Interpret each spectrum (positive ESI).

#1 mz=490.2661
[70.0651, 100] (C4H8N+)|[72.0807, 67] (C4H10N+)|[73.0841, 12]|[84.0807, 77] (C5H10N+)|[85.0841, 19]|[89.1073, 23] (C4H13N2+)|[120.0809, 19] (C8H10N+)|[127.0867, 36] (C6H11N2O+)|[155.0817, 21] (C7H11N2O2+)|[217.1344, 53] (C13H17N2O+)|[220.0977, 15] (C12H14NO3+)|[221.1010, 13]|[223.1086, 22] (C11H15N2O3+)|[245.1295, 20] (C14H17N2O2+)|[302.1516, 11] (C18H22O4+•)|[320.1620, 64] (C18H24O5+•)|[354.2232, 12]|[377.1841, 19]
Call: Ion C24H36N5O6+, likely [M+H]+ of C24H35N5O6; structure open. Likely class: Polypeptides. RT = 261 s

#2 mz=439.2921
[70.0648, 100] (C4H8N+)|[86.0961, 16] (C5H12N+)|[98.0598, 9] (C5H8NO+)|[116.0704, 5] (C5H10NO2+)|[126.0547, 4] (C6H8NO2+)|[126.1275, 10] (C8H16N+)|[140.1432, 7] (C9H18N+)|[167.1179, 9] (C9H15N2O+)|[181.1336, 10] (C10H17N2O+)|[183.1492, 63] (C10H19N2O+)|[197.1649, 11] (C11H21N2O+)|[211.1443, 38] (C11H19N2O2+)|[215.1393, 25] (C10H19N2O3+)|[225.1602, 10] (C12H21N2O2+)|[229.1551, 48] (C11H21N2O3+)|[326.2083, 41] (C16H28N3O4+ (C6H11NO lost))|[439.2928, 6] (C22H39N4O5+ (precursor))
Call: Ion C22H39N4O5+, likely [M+H]+ of C22H38N4O5; structure open. Likely class: Polypeptides. RT = 261 s.
Structure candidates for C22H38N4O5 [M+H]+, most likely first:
CC(C)CC(N)C(=O)N1CCCC1C(=O)N1CCCC1C(=O)NC(CC(C)C)C(=O)O 0.04
CCC(C)C(NC(=O)C1CCCN1C(=O)C1CCCN1C(=O)C(N)CC(C)C)C(=O)O (in silico) 0.04
CCC(C)C(N)C(=O)N1CCCC1C(=O)N1CCCC1C(=O)NC(C(=O)O)C(C)CC (in silico) 0.03
CCC(C)C(N)C(=O)N1CCCC1C(=O)N1CCCC1C(=O)NC(CC(C)C)C(=O)O (in silico) 0.03
none of these 0.86

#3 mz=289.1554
[70.0650, 8] (C4H8N+)|[81.0697, 6] (C6H9+)|[86.0963, 8] (C5H12N+)|[88.0392, 6] (C3H6NO2+)|[98.0963, 7] (C6H12N+ (C10H9NO3 lost))|[112.1119, 10] (C7H14N+ (C9H7NO3 lost))|[130.0650, 34] (C9H8N+ (C7H13NO3 lost))|[132.0443, 10] (C8H6NO+ (C8H15NO2 lost))|[132.0806, 6] (C9H10N+ (C7H11NO3 lost))|[144.1017, 27] (C7H14NO2+ (C9H7NO lost))|[146.0600, 6] (C9H8NO+ (C7H13NO2 lost))|[156.1017, 13] (C8H14NO2+ (C8H7NO lost))|[158.0599, 100] (C10H8NO+ (C6H13NO2 lost))|[160.0755, 23] (C10H10NO+ (C6H11NO2 lost))|[175.0865, 12] (C10H11N2O+ (C6H10O2 lost))|[187.0865, 6] (C11H11N2O+ (C5H10O2 lost))|[243.1491, 37] (C15H19N2O+ (CH2O2 lost))|[289.1549, 19] (C16H21N2O3+ (precursor))
Call: Ion C16H21N2O3+, likely [M+H]+ of C16H20N2O3; structure open. Likely class: Carboxylic acids and derivatives. RT = 263 s

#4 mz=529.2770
[72.0808, 12] (C4H10N+)|[86.0964, 49] (C5H12N+)|[88.0757, 10] (C4H10NO+)|[125.0709, 21] (C6H9N2O+)|[127.0866, 43] (C6H11N2O+)|[143.1180, 16] (C7H15N2O+)|[155.0815, 22] (C7H11N2O2+)|[159.0918, 36] (C10H11N2+)|[245.0921, 40] (C13H13N2O3+)|[256.1444, 61] (C15H18N3O+)|[262.1187, 33] (C13H16N3O3+)|[284.1395, 47] (C16H18N3O2+)|[299.1716, 9] (C13H23N4O4+)|[313.1661, 9] (C17H21N4O2+)|[341.1605, 21] (C18H21N4O3+ (C8H16N2O3 lost))|[359.1709, 100] (C18H23N4O4+ (C8H14N2O2 lost))|[416.1929, 20] (C20H26N5O5+ (C6H11NO lost))|[426.2492, 11] (C23H32N5O3+ (C3H5NO3 lost))
Call: Ion C26H37N6O6+, likely [M+H]+ of C26H36N6O6; structure open. Likely class: Polypeptides. RT = 263 s.
Structure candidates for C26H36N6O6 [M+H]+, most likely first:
CCC(C)C(NC(=O)CN)C(=O)N1CCCC1C(=O)NC(Cc1c[nH]c2ccccc12)C(=O)NCC(=O)O (in silico) 0.07
CC(C)CC(NC(=O)CN)C(=O)N1CCCC1C(=O)NC(Cc1c[nH]c2ccccc12)C(=O)NCC(=O)O (in silico) 0.07
none of these 0.86

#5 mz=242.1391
[55.0542, 14] (C4H7+ (C8H13NO4 lost))|[57.0335, 5] (C3H5O+ (C9H15NO3 lost))|[70.0651, 9] (C4H8N+ (C8H12O4 lost))|[71.0490, 14] (C4H7O+ (C8H13NO3 lost))|[81.0334, 8] (C5H5O+ (C7H15NO3 lost))|[81.0698, 6] (C6H9+ (C6H11NO4 lost))|[98.0600, 100] (C5H8NO+ (C7H12O3 lost))|[98.0963, 6] (C6H12N+ (C6H8O4 lost))|[99.0440, 36] (C5H7O2+ (C7H13NO2 lost))|[99.0803, 21] (C6H11O+ (C6H9NO3 lost))|[108.0807, 8] (C7H10N+ (C5H10O4 lost))|[126.0913, 45] (C7H12NO+ (C5H8O3 lost))|[127.0753, 6] (C7H11O2+ (C5H9NO2 lost))|[150.0914, 14] (C9H12NO+ (C3H8O3 lost))|[178.1228, 17] (C11H16NO+ (CH2O2 + H2O lost))|[206.1178, 5] (C12H16NO2+ (2 H2O lost))|[224.1286, 6] (C12H18NO3+ (H2O lost))|[242.1390, 15] (C12H20NO4+ (precursor))
Call: Ion formula C12H20NO4+; adduct and structure open. RT = 263 s

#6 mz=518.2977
[70.0651, 83] (C4H8N+)|[72.0808, 36] (C4H10N+)|[86.0964, 5] (C5H12N+)|[120.0808, 10] (C8H10N+)|[127.0866, 100] (C6H11N2O+)|[155.0815, 50] (C7H11N2O2+)|[166.0865, 6] (C9H12NO2+)|[169.1337, 4]|[171.1494, 24] (C9H19N2O+)|[199.1443, 8] (C10H19N2O2+)|[255.1494, 4]|[256.1657, 5] (C12H22N3O3+)|[263.1393, 98] (C14H19N2O3+)|[272.1761, 9] (C16H22N3O+)|[303.1346, 5] (C16H19N2O4+)|[320.1608, 98] (C16H22N3O4+ (C10H18N2O2 lost))|[353.2186, 3]|[518.2953, 7] (C26H40N5O6+ (precursor))
Call: Ion C26H40N5O6+, likely [M+H]+ of C26H39N5O6; structure open. Likely class: Polypeptides. RT = 263 s.
Structure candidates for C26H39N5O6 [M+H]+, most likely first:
CC(C)C(N)C(=O)NC(C(=O)NCC(=O)N1CCCC1C(=O)NC(Cc1ccccc1)C(=O)O)C(C)C (in silico) 0.18
none of these 0.82

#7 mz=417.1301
[70.0652, 7] (C4H8N+)|[74.0238, 4]|[82.0652, 39] (C5H8N+)|[84.0809, 3]|[86.0966, 7] (C5H12N+)|[99.0918, 9] (C5H11N2+)|[100.0759, 4] (C5H10NO+)|[127.0868, 4]|[128.0708, 29] (C6H10NO2+)|[137.0236, 100] (C7H5O3+)|[145.0974, 34] (C6H13N2O2+)|[154.0501, 12] (C7H8NO3+)|[218.0818, 4]|[235.1081, 31] (C12H15N2O3+ (C8H6O5 lost))|[236.0922, 8] (C12H14NO4+ (C8H7NO4 lost))|[264.0869, 14] (C13H14NO5+ (C7H7NO3 lost))|[281.1138, 92] (C13H17N2O5+ (C7H4O3 lost))
Call: Ion formula C20H21N2O8+; adduct and structure open. This ion alone may not settle the call. RT = 264 s

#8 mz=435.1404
[70.0651, 10] (C4H8N+)|[82.0651, 21] (C5H8N+)|[86.0964, 3]|[99.0916, 5] (C5H11N2+)|[100.0756, 4] (C5H10NO+)|[127.0866, 4] (C6H11N2O+)|[128.0706, 29] (C6H10NO2+)|[137.0233, 69] (C7H5O3+)|[145.0971, 36] (C6H13N2O2+)|[154.0499, 8] (C7H8NO3+)|[218.0814, 3]|[235.1078, 23] (C12H15N2O3+)|[236.0919, 9] (C12H14NO4+ (C8H9NO5 lost))|[264.0866, 11] (C13H14NO5+ (C7H9NO4 lost))|[281.1133, 100] (C13H17N2O5+ (C7H6O4 lost))|[299.1238, 4]|[417.1289, 4] (C20H21N2O8+ (H2O lost))
Call: Ion C20H23N2O9+, likely [M+H]+ of C20H22N2O9; structure open. RT = 264 s

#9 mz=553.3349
[86.0964, 18] (C5H12N+)|[127.0866, 100] (C6H11N2O+)|[155.0815, 58] (C7H11N2O2+)|[183.1494, 11] (C10H19N2O+)|[195.1493, 3]|[212.1032, 5] (C9H14N3O3+)|[229.1550, 85] (C11H21N2O3+)|[240.1711, 7] (C12H22N3O2+)|[250.1553, 13] (C13H20N3O2+)|[268.1661, 13] (C13H22N3O3+)|[286.1766, 47] (C13H24N3O4+)|[297.1926, 7] (C14H25N4O3+)|[325.1875, 15] (C15H25N4O4+)|[326.2079, 8] (C16H28N3O4+)|[394.2456, 3]|[399.2607, 3]|[422.2401, 7] (C20H32N5O5+ (C6H13NO2 lost))|[553.3337, 23] (C26H45N6O7+ (precursor))
Call: Ion C26H45N6O7+, likely [M+H]+ of C26H44N6O7; structure open. Likely class: Polypeptides. RT = 265 s

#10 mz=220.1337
[55.0541, 17] (C4H7+ (C9H11NO2 lost))|[72.0806, 10] (C4H10N+ (C9H8O2 lost))|[79.0540, 13] (C6H7+ (C7H11NO2 lost))|[91.0540, 37] (C7H7+ (C6H11NO2 lost))|[103.0540, 36] (C8H7+ (C5H11NO2 lost))|[105.0697, 72] (C8H9+ (C5H9NO2 lost))|[107.0490, 13] (C7H7O+ (C6H11NO lost))|[117.0572, 5]|[118.0650, 3]|[120.0807, 86] (C8H10N+ (C5H8O2 lost))|[129.0698, 5] (C10H9+ (C3H9NO2 lost))|[131.0491, 6] (C9H7O+ (C4H11NO lost))|[132.0807, 36] (C9H10N+ (C4H8O2 lost))|[174.1279, 100] (C12H16N+ (CH2O2 lost))|[220.1340, 7] (C13H18NO2+ (precursor))
Call: Ion C13H18NO2+, likely [M+H]+ of C13H17NO2; structure open. Likely class: Carboxylic acids and derivatives. RT = 265 s

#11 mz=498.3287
[70.0651, 59] (C4H8N+)|[72.0807, 68] (C4H10N+)|[86.0964, 100] (C5H12N+)|[127.0866, 42] (C6H11N2O+)|[155.0815, 29] (C7H11N2O2+)|[169.1337, 27] (C9H17N2O+)|[183.1131, 7] (C9H15N2O2+)|[183.1494, 10] (C10H19N2O+)|[185.1651, 16] (C10H21N2O+)|[189.1235, 32] (C8H17N2O3+)|[197.1287, 10] (C10H17N2O2+)|[213.1601, 7] (C11H21N2O2+)|[229.1551, 33] (C11H21N2O3+)|[268.1660, 10] (C13H22N3O3+)|[286.1768, 32] (C13H24N3O4+)|[310.1768, 8] (C15H24N3O4+ (C9H20N2O2 lost))|[328.2232, 13] (C16H30N3O4+ (C8H14N2O2 lost))|[339.2393, 8] (C17H31N4O3+ (C7H13NO3 lost))
Call: Ion C24H44N5O6+, likely [M+H]+ of C24H43N5O6; structure open. Likely class: Polypeptides. RT = 266 s

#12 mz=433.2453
[70.0651, 100] (C4H8N+)|[86.0964, 14] (C5H12N+)|[120.0809, 4]|[127.0867, 45] (C6H11N2O+)|[155.0816, 21] (C7H11N2O2+)|[263.1394, 66] (C14H19N2O3+ (C8H14N2O2 lost))|[320.1611, 13] (C16H22N3O4+ (C6H11NO lost))
Call: Ion C22H33N4O5+, likely [M+H]+ of C22H32N4O5; structure open. Likely class: Polypeptides. RT = 267 s

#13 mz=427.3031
[82.0651, 7] (C5H8N+)|[86.0964, 100] (C5H12N+)|[98.0839, 6]|[99.0917, 90] (C5H11N2+)|[100.0757, 7] (C5H10NO+)|[128.1070, 7] (C7H14NO+)|[141.1136, 17] (C6H13N4+)|[142.0976, 6] (C6H12N3O+)|[167.1545, 5] (C10H19N2+)|[195.1494, 13] (C11H19N2O+)|[212.1761, 19] (C11H22N3O+)|[237.1714, 5] (C12H21N4O+ (C8H18N2O3 lost))|[269.1868, 4] (C14H25N2O3+ (C6H14N4O lost))|[367.2708, 31] (C19H35N4O3+ (CH4N2O lost))|[409.2927, 88] (C20H37N6O3+ (H2O lost))|[427.3035, 24] (C20H39N6O4+ (precursor))
Call: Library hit: leupeptin; C20H38N6O4; [M+H]+; CC(=O)NC(CC(C)C)C(=O)NC(CC(C)C)C(=O)NC(C=O)CCCN=C(N)N. Regioisomers cannot be ruled out by MS2. Compound class: Organic acids and derivatives / Carboxylic acids and derivatives. RT = 269 s

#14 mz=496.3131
[70.0651, 100] (C4H8N+)|[72.0807, 11] (C4H10N+)|[86.0963, 27] (C5H12N+)|[127.0865, 45] (C6H11N2O+)|[140.1433, 11] (C9H18N+)|[155.0814, 37] (C7H11N2O2+)|[169.1335, 22] (C9H17N2O+)|[181.1335, 14] (C10H17N2O+)|[183.1492, 17] (C10H19N2O+)|[197.1283, 11] (C10H17N2O2+)|[197.1647, 21] (C11H21N2O+)|[225.1598, 42] (C12H21N2O2+)|[229.1547, 54] (C11H21N2O3+)|[240.1708, 12] (C12H22N3O2+)|[268.1656, 25] (C13H22N3O3+)|[272.1606, 26] (C12H22N3O4+)|[286.1761, 13] (C13H24N3O4+)|[353.2540, 12] (C18H33N4O3+ (C6H9NO3 lost))
Call: Ion C24H42N5O6+, likely [M+H]+ of C24H41N5O6; structure open. RT = 269 s

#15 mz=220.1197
[69.0699, 34] (C5H9+ (C5H5N5O lost))|[125.0460, 5] (C4H5N4O+ (C6H9N lost))|[152.0569, 100] (C5H6N5O+ (C5H8 lost))|[164.0569, 15] (C6H6N5O+ (C4H8 lost))|[220.1198, 3] (C10H14N5O+ (precursor))
Call: Ion formula C10H14N5O+; adduct and structure open. RT = 270 s

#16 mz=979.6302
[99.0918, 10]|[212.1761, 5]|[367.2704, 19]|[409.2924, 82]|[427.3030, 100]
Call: Unknown. RT = 270 s

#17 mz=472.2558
[70.0651, 100] (C4H8N+)|[72.0808, 5] (C4H10N+)|[86.0964, 13] (C5H12N+)|[127.0866, 30] (C6H11N2O+)|[155.0816, 13] (C7H11N2O2+)|[159.0918, 7] (C10H11N2+)|[170.0603, 3]|[183.1495, 3]|[188.0709, 13] (C11H10NO2+)|[205.0974, 10] (C11H13N2O2+)|[256.1447, 4]|[302.1504, 87] (C16H20N3O3+ (C8H14N2O2 lost))|[359.1714, 15] (C18H23N4O4+ (C6H11NO lost))
Call: Ion C24H34N5O5+, likely [M+H]+ of C24H33N5O5; structure open. Likely class: Polypeptides. RT = 271 s.
Structure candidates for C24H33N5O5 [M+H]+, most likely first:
CC(C)CC(N)C(=O)NCC(=O)N1CCCC1C(=O)NC(Cc1c[nH]c2ccccc12)C(=O)O (in silico) 0.17
CCC(C)C(N)C(=O)NCC(=O)N1CCCC1C(=O)NC(Cc1c[nH]c2ccccc12)C(=O)O (in silico) 0.03
none of these 0.80

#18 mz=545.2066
[72.0806, 12] (C4H10N+)|[84.0806, 21] (C5H10N+)|[86.0963, 83] (C5H12N+)|[103.1228, 41] (C5H15N2+)|[112.0868, 6] (C5H10N3+)|[120.0808, 7] (C8H10N+)|[215.1390, 5]|[229.1547, 7]|[314.9958, 18]|[332.0219, 24]|[397.0854, 32] (C21H10FN6O2+ (C6H16N2O2 lost))|[398.0692, 13]|[415.0957, 100] (C21H12FN6O3+ (C6H14N2O lost))|[428.3067, 5]|[443.0906, 22] (C22H12FN6O4+ (C5H14N2 lost))|[509.1831, 7] (C27H22FN8O2+ (2 H2O lost))|[527.1940, 28] (C27H24FN8O3+ (H2O lost))|[545.2075, 7] (C27H26FN8O4+ (precursor))
Call: Best formula C27H25FN8O4 as [M+H]+; not identified further. RT = 271 s

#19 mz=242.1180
[55.0543, 6] (C4H7+ (C11H9NO2 lost))|[118.0652, 7] (C8H8N+ (C7H8O2 lost))|[130.0652, 41] (C9H8N+ (C6H8O2 lost))|[144.0809, 7] (C10H10N+ (C5H6O2 lost))|[154.0653, 10] (C11H8N+ (C4H8O2 lost))|[156.0809, 8] (C11H10N+ (C4H6O2 lost))|[167.0732, 42] (C12H9N+•)|[168.0810, 100] (C12H10N+ (C3H6O2 lost))|[169.0888, 10] (C12H11N+•)|[170.0968, 7] (C12H12N+ (C3H4O2 lost))|[172.1123, 32] (C12H14N+ (C3H2O2 lost))|[181.0888, 13] (C13H11N+•)|[182.0967, 79] (C13H12N+ (C2H4O2 lost))|[196.1123, 55] (C14H14N+ (CH2O2 lost))|[198.1279, 9] (C14H16N+ (CO2 lost))|[200.1073, 39] (C13H14NO+ (C2H2O lost))|[224.1075, 6] (C15H14NO+ (H2O lost))|[242.1180, 30] (C15H16NO2+ (precursor))
Call: Ion formula C15H16NO2+; adduct and structure open. RT = 271 s

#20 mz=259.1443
[130.0651, 35] (C9H8N+ (C6H11NO2 lost))|[144.0808, 22] (C10H10N+ (C5H9NO2 lost))|[156.0807, 85] (C11H10N+ (C4H9NO2 lost))|[157.0887, 11] (C11H11N+•)|[158.0838, 13]|[159.0917, 18] (C10H11N2+ (C5H8O2 lost))|[168.0808, 35] (C12H10N+ (C3H9NO2 lost))|[170.0965, 17] (C12H12N+ (C3H7NO2 lost))|[172.1121, 43] (C12H14N+ (C3H5NO2 lost))|[182.0966, 22] (C13H12N+ (C2H7NO2 lost))|[184.1121, 16] (C13H14N+ (C2H5NO2 lost))|[185.1200, 22] (C13H15N+•)|[186.1277, 38] (C13H16N+ (C2H3NO2 lost))|[196.1121, 20] (C14H14N+ (CH5NO2 lost))|[198.1277, 21] (C14H16N+ (CH3NO2 lost))|[200.1070, 59] (C13H14NO+ (C2H5NO lost))|[215.1545, 11] (C14H19N2+ (CO2 lost))|[242.1176, 100] (C15H16NO2+ (NH3 lost))
Call: Ion formula C15H19N2O2+; adduct and structure open. RT = 273 s

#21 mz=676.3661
[86.0600, 21] (C4H8NO+)|[86.0963, 10] (C5H12N+)|[120.0807, 12] (C8H10N+)|[143.0815, 12] (C6H11N2O2+)|[143.1179, 10] (C7H15N2O+)|[171.0766, 58] (C7H11N2O3+)|[177.1024, 10] (C10H13N2O+)|[188.1034, 13] (C7H14N3O3+)|[242.1139, 100] (C10H16N3O4+)|[259.1410, 7] (C10H19N4O4+)|[302.1508, 9] (C16H20N3O3+)|[313.1876, 46] (C14H25N4O4+)|[341.1823, 51] (C15H25N4O5+)|[418.2099, 14]|[446.2041, 19] (C21H28N5O6+)|[472.2764, 70] (C21H38N5O7+)|[517.2759, 9] (C25H37N6O6+ (C7H13NO3 lost))|[545.2719, 17] (C26H37N6O7+ (C6H13NO2 lost))
Call: Ion C32H50N7O9+, likely [M+H]+ of C32H49N7O9; structure open. Likely class: Carboxylic acids and derivatives. RT = 273 s

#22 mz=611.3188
[84.0808, 11] (C5H10N+)|[86.0964, 77] (C5H12N+)|[120.0809, 100] (C8H10N+)|[130.0500, 32] (C5H8NO3+)|[147.0766, 63] (C5H11N2O3+)|[170.0450, 12] (C7H8NO4+)|[173.0923, 11] (C7H13N2O3+)|[183.1493, 13] (C10H19N2O+)|[187.0714, 22] (C7H11N2O4+)|[204.0983, 51] (C7H14N3O4+)|[211.1445, 10] (C11H19N2O2+)|[229.1550, 11] (C11H21N2O3+)|[231.1344, 17] (C10H19N2O4+)|[233.1654, 76] (C14H21N2O+)|[261.1602, 52] (C15H21N2O2+)|[267.1500, 13] (C17H19N2O+)|[270.1452, 17] (C12H20N3O4+)|[351.1667, 53] (C16H23N4O5+)
Call: Ion C31H43N6O7+, likely [M+H]+ of C31H42N6O7; structure open. Likely class: Polypeptides. RT = 273 s

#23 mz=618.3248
[86.0964, 42] (C5H12N+)|[130.0653, 15] (C9H8N+)|[132.0809, 16] (C9H10N+)|[143.1180, 100] (C7H15N2O+)|[159.0918, 51] (C10H11N2+)|[171.1129, 35] (C8H15N2O2+)|[187.0868, 27] (C11H11N2O+)|[187.1080, 29] (C8H15N2O3+)|[245.0923, 64] (C13H13N2O3+)|[246.1238, 57] (C13H16N3O2+)|[262.1188, 44] (C13H16N3O3+)|[270.1816, 31] (C13H24N3O3+)|[274.1190, 84] (C14H16N3O3+)|[284.1762, 15] (C17H22N3O+)|[339.2023, 17]|[349.1504, 37] (C16H21N4O5+)|[357.2128, 32] (C16H29N4O5+)|[525.2804, 15]
Call: Ion C29H44N7O8+, likely [M+H]+ of C29H43N7O8; structure open. Likely class: Polypeptides. RT = 274 s

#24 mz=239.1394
[69.0702, 14] (C5H9+ (C7H10N2O3 lost))|[70.0654, 100] (C4H8N+ (C8H11NO3 lost))|[84.0812, 11] (C5H10N+ (C7H9NO3 lost))|[86.0969, 11] (C5H12N+ (C7H7NO3 lost))|[94.0293, 3]|[115.0761, 6] (C6H11O2+ (C6H8N2O lost))|[125.0718, 7] (C6H9N2O+ (C6H10O2 lost))|[166.1241, 4]
Call: Ion formula C12H19N2O3+; adduct and structure open. RT = 274 s

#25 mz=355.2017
[70.0651, 5]|[86.0964, 3]|[144.0808, 100] (C10H10N+)|[212.1284, 28] (C11H18NO3+ (C10H9N lost))|[224.1287, 5] (C12H18NO3+ (C9H9N lost))|[242.1571, 4]|[355.2016, 21] (C21H27N2O3+ (precursor))
Call: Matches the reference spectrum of Yohimbine. Formula C21H26N2O3, ion [M+H]+, structure C(=O)(OC)C1C(O)CCC2CN3CCc4c([nH]c5ccccc45)C3CC21. Compound class: Alkaloids and derivatives > Yohimbine alkaloids. RT = 275 s

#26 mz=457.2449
[72.0807, 52] (C4H10N+)|[84.0807, 100] (C5H10N+)|[89.1073, 17] (C4H13N2+)|[105.0335, 4] (C7H5O+)|[220.0971, 27] (C12H14NO3+)|[233.1288, 4]|[321.2286, 4] (C17H29N4O2+ (C7H4O3 lost))|[369.1446, 14] (C20H21N2O5+ (C4H12N2 lost))|[457.2444, 9] (C24H33N4O5+ (precursor))
Call: Ion C24H33N4O5+, likely [M+H]+ of C24H32N4O5; structure open. Likely class: Benzene and substituted derivatives. RT = 275 s

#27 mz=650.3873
[86.0964, 12] (C5H12N+)|[127.0866, 52] (C6H11N2O+)|[155.0815, 100] (C7H11N2O2+)|[183.1494, 96] (C10H19N2O+)|[211.1444, 11] (C11H19N2O2+)|[229.1552, 47] (C11H21N2O3+)|[240.1712, 19] (C12H22N3O2+)|[252.1348, 28] (C12H18N3O3+)|[268.1663, 20] (C13H22N3O3+)|[286.1770, 44]|[325.1874, 10] (C15H25N4O4+)|[337.2241, 93] (C17H29N4O3+)|[365.2191, 49] (C18H29N4O4+)|[394.2461, 36] (C19H32N5O4+)|[404.2307, 10]|[422.2409, 57] (C20H32N5O5+)|[496.3134, 28] (C24H42N5O6+ (C7H10N2O2 lost))|[650.3865, 90] (C31H52N7O8+ (precursor))
Call: Ion C31H52N7O8+, likely [M+H]+ of C31H51N7O8; structure open. Likely class: Polypeptides. RT = 275 s

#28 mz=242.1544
[55.0543, 4] (C4H7+ (C12H13NO lost))|[118.0652, 3] (C8H8N+ (C8H12O lost))|[130.0652, 19] (C9H8N+ (C7H12O lost))|[144.0809, 3] (C10H10N+ (C6H10O lost))|[154.0652, 2] (C11H8N+ (C5H12O lost))|[156.0810, 3] (C11H10N+ (C5H10O lost))|[167.0732, 6] (C12H9N+•)|[168.0810, 22] (C12H10N+ (C4H10O lost))|[169.0888, 3] (C12H11N+•)|[170.0966, 3] (C12H12N+ (C4H8O lost))|[172.1123, 20] (C12H14N+ (C4H6O lost))|[182.0967, 15] (C13H12N+ (C3H8O lost))|[196.1124, 7] (C14H14N+ (C2H6O lost))|[197.1202, 3] (C14H15N+•)|[198.1280, 4] (C14H16N+ (C2H4O lost))|[200.1073, 25] (C13H14NO+ (C3H6 lost))|[212.1074, 28] (C14H14NO+ (C2H6 lost))|[242.1543, 100] (C16H20NO+ (precursor))
Call: Ion formula C16H20NO+; adduct and structure open. RT = 278 s

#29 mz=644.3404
[86.0963, 18] (C5H12N+)|[120.0808, 22] (C8H10N+)|[127.0866, 100] (C6H11N2O+)|[155.0816, 54] (C7H11N2O2+)|[183.1495, 11] (C10H19N2O+)|[217.1340, 25] (C13H17N2O+)|[223.1081, 19] (C11H15N2O3+)|[245.1291, 14] (C14H17N2O2+)|[250.1554, 12] (C13H20N3O2+)|[268.1663, 6] (C13H22N3O3+)|[274.1561, 6] (C15H20N3O2+)|[302.1508, 26] (C16H20N3O3+)|[320.1612, 66]|[325.1876, 9] (C15H25N4O4+)|[359.1720, 6] (C18H23N4O4+)|[377.1831, 52] (C18H25N4O5+)|[569.3087, 6] (C29H41N6O6+ (C2H5NO2 lost))|[644.3406, 30] (C31H46N7O8+ (precursor))
Call: Ion formula C31H46N7O8+; adduct and structure open. This ion alone may not settle the call. RT = 279 s

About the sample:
Organism or sample type: Burkholderia
Instrument: Orbitrap ID-X
Preparation in this study: Culture extracts made by butanol extraction, XAD resin adsorption or methanol pellet extraction; non-targeted LC-MS/MS on an Orbitrap ID-X.
Extract: butanol
Medium: 2S4G
Method: Orbitrap ID-X LC-MS/MS
Title: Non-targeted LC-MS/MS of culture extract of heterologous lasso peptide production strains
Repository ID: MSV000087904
